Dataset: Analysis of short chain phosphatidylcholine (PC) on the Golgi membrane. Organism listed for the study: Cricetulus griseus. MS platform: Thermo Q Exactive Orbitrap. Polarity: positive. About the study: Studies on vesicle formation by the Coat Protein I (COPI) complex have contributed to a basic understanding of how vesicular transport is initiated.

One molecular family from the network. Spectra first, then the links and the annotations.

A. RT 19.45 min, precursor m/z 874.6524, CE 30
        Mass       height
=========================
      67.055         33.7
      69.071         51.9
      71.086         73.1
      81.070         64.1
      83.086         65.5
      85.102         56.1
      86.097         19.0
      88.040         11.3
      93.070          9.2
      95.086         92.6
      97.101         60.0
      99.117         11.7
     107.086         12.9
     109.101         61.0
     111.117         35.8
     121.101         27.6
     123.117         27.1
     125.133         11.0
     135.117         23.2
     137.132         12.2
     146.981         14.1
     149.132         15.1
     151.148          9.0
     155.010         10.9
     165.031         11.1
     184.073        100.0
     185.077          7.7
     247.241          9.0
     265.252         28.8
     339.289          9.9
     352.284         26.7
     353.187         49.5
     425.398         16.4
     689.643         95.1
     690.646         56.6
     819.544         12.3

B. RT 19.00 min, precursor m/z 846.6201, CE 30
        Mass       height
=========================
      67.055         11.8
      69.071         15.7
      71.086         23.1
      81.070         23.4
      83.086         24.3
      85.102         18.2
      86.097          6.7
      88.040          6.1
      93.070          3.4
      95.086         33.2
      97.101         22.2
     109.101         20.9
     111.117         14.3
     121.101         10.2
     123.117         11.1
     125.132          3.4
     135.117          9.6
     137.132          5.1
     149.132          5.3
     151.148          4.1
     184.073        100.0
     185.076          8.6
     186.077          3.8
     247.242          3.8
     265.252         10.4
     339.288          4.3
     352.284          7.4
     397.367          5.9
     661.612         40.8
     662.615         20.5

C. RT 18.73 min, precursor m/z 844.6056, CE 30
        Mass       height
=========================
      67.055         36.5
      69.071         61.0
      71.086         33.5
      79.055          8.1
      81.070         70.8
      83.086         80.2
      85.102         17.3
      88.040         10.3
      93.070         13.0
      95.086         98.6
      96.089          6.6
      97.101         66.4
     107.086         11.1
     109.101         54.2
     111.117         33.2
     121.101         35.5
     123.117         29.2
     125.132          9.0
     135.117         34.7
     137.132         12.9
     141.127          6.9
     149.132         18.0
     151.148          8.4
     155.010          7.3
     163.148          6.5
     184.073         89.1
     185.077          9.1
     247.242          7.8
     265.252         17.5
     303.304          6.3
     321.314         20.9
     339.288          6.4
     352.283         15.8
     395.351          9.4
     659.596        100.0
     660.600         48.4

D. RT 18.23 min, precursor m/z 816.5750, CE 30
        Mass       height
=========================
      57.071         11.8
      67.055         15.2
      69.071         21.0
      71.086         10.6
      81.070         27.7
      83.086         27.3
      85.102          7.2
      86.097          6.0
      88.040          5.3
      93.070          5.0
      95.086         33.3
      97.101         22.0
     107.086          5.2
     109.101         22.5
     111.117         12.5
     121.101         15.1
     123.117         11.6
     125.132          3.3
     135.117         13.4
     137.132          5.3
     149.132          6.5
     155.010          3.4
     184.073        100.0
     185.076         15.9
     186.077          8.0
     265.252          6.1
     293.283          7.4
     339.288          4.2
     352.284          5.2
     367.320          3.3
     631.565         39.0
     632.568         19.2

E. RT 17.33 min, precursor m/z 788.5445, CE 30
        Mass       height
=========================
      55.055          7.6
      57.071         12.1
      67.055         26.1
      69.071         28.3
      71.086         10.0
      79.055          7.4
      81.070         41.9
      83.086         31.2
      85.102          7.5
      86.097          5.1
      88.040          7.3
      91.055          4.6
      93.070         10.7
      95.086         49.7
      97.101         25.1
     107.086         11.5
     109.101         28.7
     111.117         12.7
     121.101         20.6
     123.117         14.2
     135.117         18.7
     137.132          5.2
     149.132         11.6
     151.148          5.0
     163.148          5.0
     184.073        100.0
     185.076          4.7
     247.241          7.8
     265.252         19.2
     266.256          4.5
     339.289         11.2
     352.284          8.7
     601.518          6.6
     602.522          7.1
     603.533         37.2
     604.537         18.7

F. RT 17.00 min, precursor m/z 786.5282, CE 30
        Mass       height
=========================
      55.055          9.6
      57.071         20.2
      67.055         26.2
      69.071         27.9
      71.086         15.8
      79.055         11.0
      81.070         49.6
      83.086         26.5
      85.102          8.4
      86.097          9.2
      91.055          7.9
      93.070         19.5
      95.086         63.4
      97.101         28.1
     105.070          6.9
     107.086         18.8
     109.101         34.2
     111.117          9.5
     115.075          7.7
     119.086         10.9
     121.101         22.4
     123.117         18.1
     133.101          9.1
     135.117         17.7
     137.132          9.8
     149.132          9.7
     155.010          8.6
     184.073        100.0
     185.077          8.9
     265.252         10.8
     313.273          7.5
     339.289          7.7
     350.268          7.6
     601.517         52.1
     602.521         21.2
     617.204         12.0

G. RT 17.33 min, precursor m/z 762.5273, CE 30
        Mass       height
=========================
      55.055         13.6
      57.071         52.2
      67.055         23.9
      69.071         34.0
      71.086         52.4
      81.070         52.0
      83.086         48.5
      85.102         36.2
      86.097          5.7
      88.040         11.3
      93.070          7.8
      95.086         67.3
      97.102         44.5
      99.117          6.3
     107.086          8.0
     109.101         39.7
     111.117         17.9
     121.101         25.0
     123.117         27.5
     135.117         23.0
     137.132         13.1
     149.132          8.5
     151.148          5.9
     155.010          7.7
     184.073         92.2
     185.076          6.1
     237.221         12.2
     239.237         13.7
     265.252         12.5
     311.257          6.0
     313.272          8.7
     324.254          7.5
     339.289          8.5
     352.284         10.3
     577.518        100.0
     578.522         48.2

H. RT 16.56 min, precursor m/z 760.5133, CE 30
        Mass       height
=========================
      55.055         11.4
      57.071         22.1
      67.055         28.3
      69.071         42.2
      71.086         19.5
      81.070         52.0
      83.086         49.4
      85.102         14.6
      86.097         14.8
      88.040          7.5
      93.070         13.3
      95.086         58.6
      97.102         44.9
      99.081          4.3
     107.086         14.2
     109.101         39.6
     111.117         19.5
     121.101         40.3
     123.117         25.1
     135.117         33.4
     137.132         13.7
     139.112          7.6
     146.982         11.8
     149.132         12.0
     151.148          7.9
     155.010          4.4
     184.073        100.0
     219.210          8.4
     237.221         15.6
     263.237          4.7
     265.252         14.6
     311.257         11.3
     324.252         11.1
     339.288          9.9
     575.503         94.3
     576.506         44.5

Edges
B to A: +28.032, +C2H4
C to A: +30.047, +C2H6
D to B: +30.045, +C2H6
G to B: +84.093, +C6H12
E to B: +58.076, +C4H10
H to B: +86.107, +C6H14
F to B: +60.092, +C4H12

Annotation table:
A: C48H93NO10P+; most likely C48H92NO10P as [M+H]+. No structure assigned. Class: Glycerophospholipids.
B: Level 3: PS 40:1 | C46H88NO10P | [M+H]+. Sum composition; the individual chains are not resolved.
C: Fragments are those of a phosphatidylserine. Mass fits PS 40:2, C46H86NO10P, as [M+H]+. Sum composition; the individual chains are not resolved.
D: PS 38:2, C44H82NO10P, [M+H]+; phosphatidylserine by its class-specific fragments. Sum composition; the individual chains are not resolved.
G: Fragments are those of a phosphatidylserine. Mass fits PS 34:1, C40H76NO10P, as [M+H]+. Sum composition; the individual chains are not resolved.
E: [M+H]+ of PS 36:2, C42H78NO10P (rule-based lipid annotation). Sum composition; the individual chains are not resolved.
H: C40H75NO10P+; most likely C40H74NO10P as [M+H]+. No structure assigned. Class: Glycerophospholipids.
F: phosphatidylserine; PS 36:3; C42H76NO10P; [M+H]+.
